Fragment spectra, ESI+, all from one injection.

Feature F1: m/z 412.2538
81.070	97	C6H9+
83.086	107	C6H11+
99.081	115	C6H11O+
103.039	582	C4H7O3+
123.117	290	C9H15+
155.143	999	C10H19O+
173.154	176	C10H21O2+
185.154	999	C11H21O2+
203.164	122	C11H23O3+
215.164	183	C12H23O3+
Best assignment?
Ion C18H38NO9+, likely [M+NH4]+ of C18H34O9; structure open. Eluted at 10.3 min.

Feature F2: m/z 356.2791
89.060	229
93.070	57	C7H9+
121.065	510	C8H9O+
133.086	138
139.075	68	C8H11O2+
147.081	30
165.091	448	C10H13O2+
227.128	999	C12H19O4+
315.192	76
325.329	177
What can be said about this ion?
Ion formula C20H38NO4+; adduct and structure open. Eluted at 10.4 min.

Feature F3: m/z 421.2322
80.948	15
90.977	17
141.088	13	C6H14NaO2+
146.982	302	C2H5NaO4P+
203.044	56	C6H13NaO4P+
216.923	12
221.055	104	C6H15NaO5P+
321.143	290	C12H27NaO6P+
421.232	999	precursor
Identity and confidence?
Ion C18H39NaO7P+, likely [M+Na]+ of C18H39O7P; structure open. Eluted at 10.4 min.
Ranked candidates for C18H39O7P [M+Na]+: 0.17 Tri(butoxyethyl)phosphate, CCCCOCCOP(=O)(OCCOCCCC)OCCOCCCC | 0.83 other

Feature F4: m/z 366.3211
85.102	213	C6H13+
89.060	999
107.071	70	C4H11O3+
133.086	422
151.096	100	C6H15O4+
177.112	103
195.123	419	C8H19O5+
243.231	34
349.295	367	C19H41O5+
What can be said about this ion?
Ion C19H44NO5+, likely [M+NH4]+ of C19H40O5; structure open. Eluted at 10.6 min.
Ranked candidates for C19H40O5 [M+NH4]+: 0.49 2-[2-[2-(2-undecoxyethoxy)ethoxy]ethoxy]ethanol, CCCCCCCCCCCOCCOCCOCCOCCO | 0.51 other

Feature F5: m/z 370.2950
85.102	248	C6H13+
89.060	288
93.070	74	C7H9+
121.065	678	C8H9O+
133.086	178
136.042	49
139.075	71	C8H11O2+
165.091	524	C10H13O2+
227.128	999	C12H19O4+
325.329	97
Identity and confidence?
Ion C21H40NO4+, likely [M+NH4]+ of C21H36O4; structure open. Eluted at 10.6 min.
Ranked candidates for C21H36O4 [M+NH4]+: 0.29 CCCCCCC(C)(C)c1ccc(OCCOCCOCCO)cc1 | 0.71 other

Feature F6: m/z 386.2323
87.045	236	C4H7O2+
107.049	999	C7H7O+
121.065	161	C8H9O+
163.112	208	C11H15O+
177.127	274	C12H17O+
191.107	274	C12H15O2+
207.102	514	C12H15O3+
229.086	346	C14H13O3+
285.149	228	C18H21O3+
325.329	129
What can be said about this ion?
Ion formula C23H32NO4+; adduct and structure open. Eluted at 10.7 min.

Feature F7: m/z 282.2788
81.070	284	C6H9+
83.086	552	C6H11+
95.086	355	C7H11+
97.102	463	C7H13+
109.102	233	C8H13+
111.117	217	C8H15+
135.117	281	C10H15+
247.242	429	C18H31+
265.253	325	C18H33O+
282.279	999	precursor
Which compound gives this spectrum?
Ion formula C18H36NO+; adduct and structure open. Eluted at 10.7 min.

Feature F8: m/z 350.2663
85.102	88	C6H13+
89.060	87
103.039	47	C4H7O3+
103.076	40	C5H11O2+
151.097	125
185.154	421	C11H21O2+
304.261	899	C18H35NNaO+
309.225	35
320.295	47
350.267	999	precursor
Which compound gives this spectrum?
Ion formula C19H37NNaO3+; adduct and structure open. This ion alone may not settle the call. Eluted at 10.7 min.

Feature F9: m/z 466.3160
125.096	801	C8H13O+
143.107	619	C8H15O2+
149.023	999	C8H5O3+
167.034	56	C8H7O4+
210.149	79	C12H20NO2+
224.064	50
225.062	48
300.061	80
301.058	105
302.060	121
What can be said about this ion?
Ion formula C26H44NO6+; adduct and structure open. Eluted at 10.8 min.

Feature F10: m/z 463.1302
91.058	136	C4H11S+
167.055	177
223.064	579
225.043	540
227.022	92
281.051	102	C16H11NO2S+•
283.030	93
285.009	150
299.062	999	C16H13NO3S+•
355.070	170	C19H10F3N2O2+
Identity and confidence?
Level 2: C23H25F3N2O5S | [M+H-2H2O]+ | C(F)(F)(F)Oc1ccc(N2CC(C)N(S(=O)(=O)c3cccc4c3CC(C(=O)O)C4)C(C)C2)cc1. Eluted at 10.8 min.

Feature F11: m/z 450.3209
81.070	33
83.086	32
85.102	32
109.102	337	C8H13+
113.096	84	C7H13O+
127.112	999	C8H15O+
149.023	814	C8H5O3+
167.034	42	C8H7O4+
360.322	50
450.319	122	precursor
Best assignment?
Best ion formula, uncertain: C26H44NO5+. Eluted at 10.9 min.

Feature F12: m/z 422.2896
83.086	41	C6H11+
109.101	425	C8H13+
113.096	123	C7H13O+
127.112	999	C8H15O+
149.023	496	C8H5O3+
Identity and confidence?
Best ion formula, uncertain: C24H40NO5+. Eluted at 11.0 min.

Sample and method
Mass spectrometer: Q Exactive
Study design: Non-targeted metabolomics of cell extracts from several Pseudo-nitzschia diatom species, compared with standards of domoic acid related compounds. The design compares species, with one extract per species.
Method: Q Exactive, positive mode, top5 DDA
Run type: standard
Material: standard N-geranyl-L-glutamic acid
Project: Pseudonitzschia Cell Extracts 191228
